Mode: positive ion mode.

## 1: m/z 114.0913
* (68.0497,10) (C4H6N+ loss of C2H6O)
* (69.0336,29) (C4H5O+ loss of C2H7N)
* (69.0700,19) (C5H9+ loss of CH3NO)
* (72.9371,140)
* (79.0542,24) (C6H7+ loss of H2O + NH3)
* (86.0600,186) (C4H8NO+ loss of C2H4)
* (90.9477,23)
* (96.0808,14) (C6H10N+ loss of H2O)
* (112.0755,7)
* (114.0913,999) (precursor)
Annotation: Likely formula C6H11NO ([M+H]+, ion C6H12NO+). Estimated probability 0.92. RT 6.2 min.
Possible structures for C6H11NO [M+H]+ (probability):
  Caprolactam, OC1=NCCCCC1 0.39
  other 0.61

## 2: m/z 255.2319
* (55.0546,657) (C4H7+)
* (57.0702,970) (C4H9+ loss of C12H22O2)
* (67.0543,545) (C5H7+ loss of C11H24O2)
* (69.0699,999) (C5H9+ loss of C11H22O2)
* (71.0855,511) (C5H11+ loss of C11H20O2)
* (81.0699,810) (C6H9+ loss of C10H22O2)
* (83.0855,896) (C6H11+ loss of C10H20O2)
* (93.0699,407) (C7H9+ loss of C9H22O2)
* (95.0856,723) (C7H11+ loss of C9H20O2)
* (97.1014,475) (C7H13+ loss of C9H18O2)
* (130.1590,593)
* (219.2108,442)
* (237.2203,360)
* (255.2341,550) (precursor)
Annotation: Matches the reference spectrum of FA 16:1: C16H30O2, ion [M+H]+. The chain is known only by its carbons and double bonds. RT 7.1 min.

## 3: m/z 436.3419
* (57.0702,107) (C4H9+)
* (71.0856,138) (C5H11+)
* (149.0235,999) (C8H5O3+)
* (167.0341,123) (C8H7O4+)
Annotation: Likely formula C26H42O4 ([M+NH4]+, ion C26H46NO4+). Estimated probability 0.97. RT 7.2 min.

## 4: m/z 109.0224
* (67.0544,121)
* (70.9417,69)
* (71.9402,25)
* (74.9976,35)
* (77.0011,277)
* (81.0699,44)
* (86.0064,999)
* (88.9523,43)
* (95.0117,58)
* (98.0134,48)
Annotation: No annotation. RT 6.3 min.

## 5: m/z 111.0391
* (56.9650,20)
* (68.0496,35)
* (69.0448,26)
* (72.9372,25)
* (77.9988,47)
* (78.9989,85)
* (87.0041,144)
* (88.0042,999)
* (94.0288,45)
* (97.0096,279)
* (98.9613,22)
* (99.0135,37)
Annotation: Unassigned. RT 6.3 min.

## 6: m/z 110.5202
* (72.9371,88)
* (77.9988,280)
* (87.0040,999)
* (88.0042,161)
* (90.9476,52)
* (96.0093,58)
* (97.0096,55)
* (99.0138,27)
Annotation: Not annotated. RT 6.4 min.

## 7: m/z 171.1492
* (55.0546,262) (C4H7+ loss of C5H12N2O)
* (69.0701,49) (C5H9+ loss of C4H10N2O)
* (72.0444,934) (C3H6NO+ loss of C6H13N)
* (83.0855,265) (C6H11+ loss of C3H8N2O)
* (88.9079,65)
* (88.9525,84)
* (89.0709,824) (C3H9N2O+ loss of C6H10)
* (97.0076,57)
* (125.0960,49) (C8H13O+ loss of CH6N2)
* (129.9345,66)
* (130.0081,51)
* (147.9454,47)
* (147.9689,60)
* (171.1492,999) (precursor)
Annotation: Likely formula C9H18N2O ([M+H]+, ion C9H19N2O+). Estimated probability 0.90. RT 6.8 min.
Possible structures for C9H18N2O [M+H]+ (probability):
  3-Cyclohexyl-1,1-dimethylurea, CN(C)C(=O)NC1CCCCC1 0.28
  other 0.72

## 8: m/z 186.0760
* (61.0107,356)
* (70.0652,482) (C4H8N+ loss of C4H4O4)
* (84.0444,999) (C4H6NO+ loss of C4H6O3)
* (98.0601,421) (C5H8NO+ loss of C3H4O3)
* (126.0550,860) (C6H8NO2+ loss of C2H4O2)
* (138.0549,362) (C7H8NO2+ loss of CH4O2)
* (140.0704,603) (C7H10NO2+ loss of CH2O2)
* (140.1074,395)
* (141.0656,390)
* (144.0656,479) (C6H10NO3+ loss of C2H2O)
* (163.1149,358)
* (167.9774,328)
* (169.0610,384)
* (186.0761,402) (precursor)
Annotation: Ion formula C8H12NO4+; adduct and structure open. Estimated probability 1.00. RT 7.5 min.
Possible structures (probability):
  CC(=O)NC1C2OCC(O2)C(O)C1O as [M+H-H2O]+ 0.08
  N-Acetyl-D-Mannosamine, CC(=O)NC(C=O)C(O)C(O)C(O)CO as [M+H-2H2O]+ 0.03
  other 0.89

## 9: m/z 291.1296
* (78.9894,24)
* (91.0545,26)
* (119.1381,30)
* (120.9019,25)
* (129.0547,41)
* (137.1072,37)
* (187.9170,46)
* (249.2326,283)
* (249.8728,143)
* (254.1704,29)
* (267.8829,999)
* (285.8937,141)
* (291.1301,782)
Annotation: Not annotated. RT 7.4 min.

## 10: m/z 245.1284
* (55.0546,99) (C4H7+ loss of C10H10N2O2)
* (70.0652,838) (C4H8N+ loss of C10H9NO2)
* (97.1012,188) (C7H13+ loss of C7H4N2O2)
* (105.0701,100) (C8H9+ loss of C6H8N2O2)
* (113.0348,319) (C4H5N2O2+ loss of C10H12)
* (120.0808,597) (C8H10N+ loss of C6H7NO2)
* (125.0960,185) (C8H13O+ loss of C6H4N2O)
* (144.9782,101)
* (154.0735,320) (C7H10N2O2+•)
* (188.8956,305)
* (189.0047,249)
* (216.8909,719)
* (226.8758,167)
* (245.1281,999) (precursor)
Annotation: Ion formula C14H17N2O2+; adduct and structure open. Estimated probability 0.98. RT 6.8 min.
Possible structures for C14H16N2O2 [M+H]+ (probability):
  cyclo(L-Phe-D-Pro), O=C1NC(Cc2ccccc2)C(=O)N2CCCC12 0.16
  other 0.84

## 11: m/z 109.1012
* (53.0390,103) (C4H5+ loss of C4H8)
* (55.0546,82) (C4H7+ loss of C4H6)
* (65.0387,30)
* (67.0544,999) (C5H7+ loss of C3H6)
* (69.0700,44) (C5H9+ loss of C3H4)
* (77.0011,43)
* (79.0543,129) (C6H7+ loss of C2H6)
* (81.0335,200)
* (81.0699,364) (C6H9+ loss of C2H4)
* (82.0651,63)
* (86.0064,120)
* (90.9031,30)
* (107.0853,36)
* (109.1012,637) (precursor)
Annotation: Ion formula C8H13+; adduct and structure open. Possibly formed in the source. Estimated probability 1.00. RT 7.2 min.

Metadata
Instrument: Q Exactive
Study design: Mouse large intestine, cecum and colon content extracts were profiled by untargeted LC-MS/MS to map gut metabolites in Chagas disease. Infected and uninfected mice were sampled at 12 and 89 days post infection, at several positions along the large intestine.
Run type: blank
Method: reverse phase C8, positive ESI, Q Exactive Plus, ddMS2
Title: Mice GIMap Large-Intestine Positive
MassIVE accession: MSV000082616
